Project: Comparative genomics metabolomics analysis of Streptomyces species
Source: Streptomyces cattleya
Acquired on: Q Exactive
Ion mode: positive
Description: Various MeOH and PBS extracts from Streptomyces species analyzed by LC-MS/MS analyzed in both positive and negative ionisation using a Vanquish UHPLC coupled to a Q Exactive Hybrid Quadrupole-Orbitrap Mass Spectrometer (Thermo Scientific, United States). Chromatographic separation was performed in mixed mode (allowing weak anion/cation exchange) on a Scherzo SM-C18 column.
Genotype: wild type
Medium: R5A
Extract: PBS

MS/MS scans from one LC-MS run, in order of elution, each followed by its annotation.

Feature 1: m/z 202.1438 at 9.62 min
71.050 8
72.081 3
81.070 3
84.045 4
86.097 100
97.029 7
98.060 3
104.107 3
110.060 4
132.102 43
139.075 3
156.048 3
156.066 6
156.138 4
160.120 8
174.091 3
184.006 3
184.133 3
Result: Likely formula C10H19NO3 ([M+H]+, ion C10H20NO3+).
Assigned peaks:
- 132.102: C6H14NO2+
- 97.029: C5H5O2+
- 86.097: C5H12N+
- 71.050: C4H7O+

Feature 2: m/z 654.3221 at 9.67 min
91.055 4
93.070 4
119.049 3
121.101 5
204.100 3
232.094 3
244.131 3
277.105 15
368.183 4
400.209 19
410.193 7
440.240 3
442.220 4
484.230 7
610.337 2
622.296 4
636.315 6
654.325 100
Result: Precursor ion composition C38H47F3NO3S+; no structure assigned.
Assigned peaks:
- 654.325: precursor
- 636.315: C38H45F3NO2S+
- 622.296: C37H43F3NO2S+
- 244.131: C13H17F3N+
- 204.100: C10H13F3N+
- 121.101: C9H13+
- 119.049: C8H7O+

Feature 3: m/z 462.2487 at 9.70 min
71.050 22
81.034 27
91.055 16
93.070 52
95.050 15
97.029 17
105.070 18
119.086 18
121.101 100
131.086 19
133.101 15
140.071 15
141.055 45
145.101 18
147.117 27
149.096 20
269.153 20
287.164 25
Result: Composition C25H36NO7+; not identified further.
Assigned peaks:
- 287.164: C18H23O3+
- 269.153: C18H21O2+
- 149.096: C10H13O+
- 147.117: C11H15+
- 145.101: C11H13+
- 141.055: C7H9O3+
- 140.071: C7H10NO2+
- 133.101: C10H13+
- 131.086: C10H11+
- 121.101: C9H13+
- 119.086: C9H11+
- 105.070: C8H9+
- 97.029: C5H5O2+
- 95.050: C6H7O+
- 93.070: C7H9+
- 91.055: C7H7+
- 81.034: C5H5O+
- 71.050: C4H7O+

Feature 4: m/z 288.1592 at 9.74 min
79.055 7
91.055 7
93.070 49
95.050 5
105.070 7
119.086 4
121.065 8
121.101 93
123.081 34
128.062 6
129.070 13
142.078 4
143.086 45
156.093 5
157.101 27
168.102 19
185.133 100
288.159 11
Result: Composition C17H22NO3+; not identified further.
Assigned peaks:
- 288.159: precursor
- 185.133: C14H17+
- 168.102: C9H14NO2+
- 157.101: C12H13+
- 143.086: C11H11+
- 129.070: C10H9+
- 123.081: C8H11O+
- 121.101: C9H13+
- 121.065: C8H9O+
- 119.086: C9H11+
- 105.070: C8H9+
- 95.050: C6H7O+
- 93.070: C7H9+
- 91.055: C7H7+
- 79.055: C6H7+

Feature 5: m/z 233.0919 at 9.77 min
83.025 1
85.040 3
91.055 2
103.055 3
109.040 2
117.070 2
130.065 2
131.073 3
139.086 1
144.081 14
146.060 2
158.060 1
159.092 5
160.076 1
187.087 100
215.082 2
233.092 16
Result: Composition C12H13N2O3+; not identified further.
Assigned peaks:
- 233.092: precursor
- 187.087: C11H11N2O+
- 159.092: C10H11N2+
- 144.081: C10H10N+

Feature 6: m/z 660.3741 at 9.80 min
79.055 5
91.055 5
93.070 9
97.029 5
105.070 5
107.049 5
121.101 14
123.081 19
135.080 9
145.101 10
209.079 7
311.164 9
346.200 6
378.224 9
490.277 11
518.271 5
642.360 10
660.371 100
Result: Unknown.

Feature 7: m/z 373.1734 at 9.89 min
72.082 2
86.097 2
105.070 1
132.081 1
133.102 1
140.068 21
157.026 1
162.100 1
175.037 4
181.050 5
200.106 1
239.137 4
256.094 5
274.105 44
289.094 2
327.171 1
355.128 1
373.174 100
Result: Likely formula C18H26N2O5 ([M+Na]+, ion C18H26N2NaO5+).
Assigned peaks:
- 373.174: precursor
- 274.105: C13H17NNaO4+
- 256.094: C13H15NNaO3+
- 239.137: C10H20N2NaO3+
- 181.050: C9H9O4+
- 175.037: C8H8NaO3+
- 140.068: C5H11NNaO2+
- 72.082: C4H10N+

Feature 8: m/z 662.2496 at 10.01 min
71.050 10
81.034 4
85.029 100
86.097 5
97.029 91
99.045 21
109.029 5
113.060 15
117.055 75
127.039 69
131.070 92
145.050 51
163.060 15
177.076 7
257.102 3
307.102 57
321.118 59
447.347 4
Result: Composition C25H44NO19+; not identified further.
Assigned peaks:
- 321.118: C13H21O9+
- 307.102: C12H19O9+
- 177.076: C7H13O5+
- 163.060: C6H11O5+
- 145.050: C6H9O4+
- 131.070: C6H11O3+
- 127.039: C6H7O3+
- 117.055: C5H9O3+
- 113.060: C6H9O2+
- 109.029: C6H5O2+
- 99.045: C5H7O2+
- 97.029: C5H5O2+
- 85.029: C4H5O2+
- 71.050: C4H7O+

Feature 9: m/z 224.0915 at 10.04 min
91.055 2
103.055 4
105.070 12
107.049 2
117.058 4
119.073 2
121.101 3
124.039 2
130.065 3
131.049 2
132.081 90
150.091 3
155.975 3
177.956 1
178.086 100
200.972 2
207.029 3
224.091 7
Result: Likely formula C11H13NO4 ([M+H]+, ion C11H14NO4+). Class: Carboxylic acids and derivatives.
Assigned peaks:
- 224.091: precursor
- 178.086: C10H12NO2+
- 132.081: C9H10N+
- 105.070: C8H9+
- 103.055: C8H7+
Possible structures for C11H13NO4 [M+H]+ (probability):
- 2-(carboxymethylamino)-3-phenylpropanoic acid, O=C(O)CNC(Cc1ccccc1)C(=O)O 0.38
- other 0.62

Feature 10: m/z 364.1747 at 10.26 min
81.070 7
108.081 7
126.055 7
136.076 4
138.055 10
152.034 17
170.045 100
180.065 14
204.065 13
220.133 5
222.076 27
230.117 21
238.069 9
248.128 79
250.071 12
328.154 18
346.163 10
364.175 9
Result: Likely formula C19H25NO6 ([M+H]+, ion C19H26NO6+).
Assigned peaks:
- 364.175: precursor
- 250.071: C12H12NO5+
- 248.128: C14H18NO3+
- 230.117: C14H16NO2+
- 222.076: C11H12NO4+
- 220.133: C13H18NO2+
- 204.065: C11H10NO3+
- 180.065: C9H10NO3+
- 170.045: C7H8NO4+
- 152.034: C7H6NO3+
- 138.055: C7H8NO2+
- 136.076: C8H10NO+
- 126.055: C6H8NO2+
- 108.081: C7H10N+
- 81.070: C6H9+

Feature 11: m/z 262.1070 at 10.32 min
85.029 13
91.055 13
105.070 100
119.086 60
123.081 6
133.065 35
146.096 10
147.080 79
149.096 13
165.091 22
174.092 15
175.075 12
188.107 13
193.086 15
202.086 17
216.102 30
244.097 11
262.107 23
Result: Composition C14H16NO4+; not identified further.
Assigned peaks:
- 262.107: precursor
- 244.097: C14H14NO3+
- 216.102: C13H14NO2+
- 202.086: C12H12NO2+
- 193.086: C11H13O3+
- 188.107: C12H14NO+
- 175.075: C11H11O2+
- 174.092: C11H12NO+
- 165.091: C10H13O2+
- 149.096: C10H13O+
- 147.080: C10H11O+
- 146.096: C10H12N+
- 133.065: C9H9O+
- 123.081: C8H11O+
- 119.086: C9H11+
- 105.070: C8H9+
- 91.055: C7H7+
- 85.029: C4H5O2+

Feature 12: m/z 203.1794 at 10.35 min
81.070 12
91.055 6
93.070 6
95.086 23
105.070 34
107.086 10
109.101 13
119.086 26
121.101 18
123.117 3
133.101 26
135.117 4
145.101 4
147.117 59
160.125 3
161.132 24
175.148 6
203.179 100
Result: Composition C15H23+; not identified further.
Assigned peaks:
- 203.179: precursor
- 175.148: C13H19+
- 161.132: C12H17+
- 147.117: C11H15+
- 145.101: C11H13+
- 135.117: C10H15+
- 133.101: C10H13+
- 123.117: C9H15+
- 121.101: C9H13+
- 119.086: C9H11+
- 109.101: C8H13+
- 107.086: C8H11+
- 105.070: C8H9+
- 95.086: C7H11+
- 93.070: C7H9+
- 91.055: C7H7+
- 81.070: C6H9+

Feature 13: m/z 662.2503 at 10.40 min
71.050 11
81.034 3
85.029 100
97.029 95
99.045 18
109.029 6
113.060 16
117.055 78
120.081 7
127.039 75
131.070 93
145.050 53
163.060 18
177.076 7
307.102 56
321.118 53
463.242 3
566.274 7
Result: Composition C25H44NO19+; not identified further.
Assigned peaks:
- 321.118: C13H21O9+
- 307.102: C12H19O9+
- 177.076: C7H13O5+
- 163.060: C6H11O5+
- 145.050: C6H9O4+
- 131.070: C6H11O3+
- 127.039: C6H7O3+
- 117.055: C5H9O3+
- 113.060: C6H9O2+
- 109.029: C6H5O2+
- 99.045: C5H7O2+
- 97.029: C5H5O2+
- 85.029: C4H5O2+
- 71.050: C4H7O+

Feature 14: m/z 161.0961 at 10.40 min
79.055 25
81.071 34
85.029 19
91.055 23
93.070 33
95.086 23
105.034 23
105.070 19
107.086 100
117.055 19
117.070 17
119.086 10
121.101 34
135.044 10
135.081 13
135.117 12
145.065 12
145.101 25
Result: Composition C11H13O+; not identified further.
Assigned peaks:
- 145.065: C10H9O+
- 135.081: C9H11O+
- 119.086: C9H11+
- 117.070: C9H9+
- 107.086: C8H11+
- 105.070: C8H9+
- 105.034: C7H5O+
- 95.086: C7H11+
- 93.070: C7H9+
- 91.055: C7H7+
- 81.071: C6H9+
- 79.055: C6H7+

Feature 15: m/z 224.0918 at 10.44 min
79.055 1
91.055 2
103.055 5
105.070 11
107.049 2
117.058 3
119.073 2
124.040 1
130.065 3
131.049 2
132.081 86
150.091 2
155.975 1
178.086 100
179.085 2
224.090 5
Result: Likely formula C11H13NO4 ([M+H]+, ion C11H14NO4+).
Assigned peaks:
- 224.090: precursor
- 178.086: C10H12NO2+
- 132.081: C9H10N+
- 105.070: C8H9+
- 103.055: C8H7+
Possible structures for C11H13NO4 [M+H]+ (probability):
- 2-(carboxymethylamino)-3-phenylpropanoic acid, O=C(O)CNC(Cc1ccccc1)C(=O)O 0.38
- other 0.62

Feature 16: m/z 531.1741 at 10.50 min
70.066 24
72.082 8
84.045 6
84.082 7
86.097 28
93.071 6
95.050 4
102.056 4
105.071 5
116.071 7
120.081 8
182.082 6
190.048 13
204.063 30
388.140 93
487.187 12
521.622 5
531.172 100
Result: Unknown.

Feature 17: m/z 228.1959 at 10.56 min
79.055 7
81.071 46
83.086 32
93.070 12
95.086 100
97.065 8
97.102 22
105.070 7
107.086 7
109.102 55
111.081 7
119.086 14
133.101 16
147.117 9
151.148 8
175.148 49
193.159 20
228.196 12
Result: Composition C13H26NO2+; not identified further. Class: Fatty Acyls.
Assigned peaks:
- 228.196: precursor
- 193.159: C13H21O+
- 175.148: C13H19+
- 151.148: C11H19+
- 147.117: C11H15+
- 133.101: C10H13+
- 119.086: C9H11+
- 111.081: C7H11O+
- 109.102: C8H13+
- 107.086: C8H11+
- 105.070: C8H9+
- 97.102: C7H13+
- 97.065: C6H9O+
- 95.086: C7H11+
- 93.070: C7H9+
- 83.086: C6H11+
- 81.071: C6H9+
- 79.055: C6H7+

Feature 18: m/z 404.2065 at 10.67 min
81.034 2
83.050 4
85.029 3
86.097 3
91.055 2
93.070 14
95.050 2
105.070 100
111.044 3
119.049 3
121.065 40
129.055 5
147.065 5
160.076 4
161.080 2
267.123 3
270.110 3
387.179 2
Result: Likely formula C22H26O6 ([M+NH4]+, ion C22H30NO6+).
Assigned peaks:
- 147.065: C6H11O4+
- 129.055: C6H9O3+
- 121.065: C8H9O+
- 105.070: C8H9+
- 93.070: C7H9+
Possible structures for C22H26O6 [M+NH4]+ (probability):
- Cc1ccc(C2OC3COC(c4ccc(C)cc4)OC3C(C(O)CO)O2)cc1 0.47
- Cc1ccc(C2OCC(C(O)C(O)C3COC(c4ccc(C)cc4)O3)O2)cc1 0.09
- Cc1ccccc1C1OC2COC(c3ccccc3C)OC2C(C(O)CO)O1 0.04
- Cc1ccc(C2OCC(C3OC(c4ccc(C)cc4)OC3C(O)CO)O2)cc1 0.03
- other 0.37

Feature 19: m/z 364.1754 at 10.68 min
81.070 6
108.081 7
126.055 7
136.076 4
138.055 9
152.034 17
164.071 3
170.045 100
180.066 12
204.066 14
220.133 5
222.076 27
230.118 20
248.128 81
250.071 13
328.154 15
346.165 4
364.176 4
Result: Likely formula C19H25NO6 ([M+H]+, ion C19H26NO6+).
Assigned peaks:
- 364.176: precursor
- 328.154: C19H22NO4+
- 250.071: C12H12NO5+
- 248.128: C14H18NO3+
- 230.118: C14H16NO2+
- 222.076: C11H12NO4+
- 220.133: C13H18NO2+
- 204.066: C11H10NO3+
- 180.066: C9H10NO3+
- 170.045: C7H8NO4+
- 152.034: C7H6NO3+
- 138.055: C7H8NO2+
- 126.055: C6H8NO2+
- 108.081: C7H10N+
- 81.070: C6H9+

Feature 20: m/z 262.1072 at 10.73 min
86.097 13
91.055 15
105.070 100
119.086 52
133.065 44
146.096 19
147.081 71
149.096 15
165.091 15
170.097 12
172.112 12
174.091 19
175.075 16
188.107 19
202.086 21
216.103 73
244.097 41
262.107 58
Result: Composition C14H16NO4+; not identified further.
Assigned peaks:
- 262.107: precursor
- 244.097: C14H14NO3+
- 216.103: C13H14NO2+
- 202.086: C12H12NO2+
- 188.107: C12H14NO+
- 175.075: C11H11O2+
- 174.091: C11H12NO+
- 172.112: C12H14N+
- 170.097: C12H12N+
- 165.091: C10H13O2+
- 149.096: C10H13O+
- 147.081: C10H11O+
- 146.096: C10H12N+
- 133.065: C9H9O+
- 119.086: C9H11+
- 105.070: C8H9+
- 91.055: C7H7+
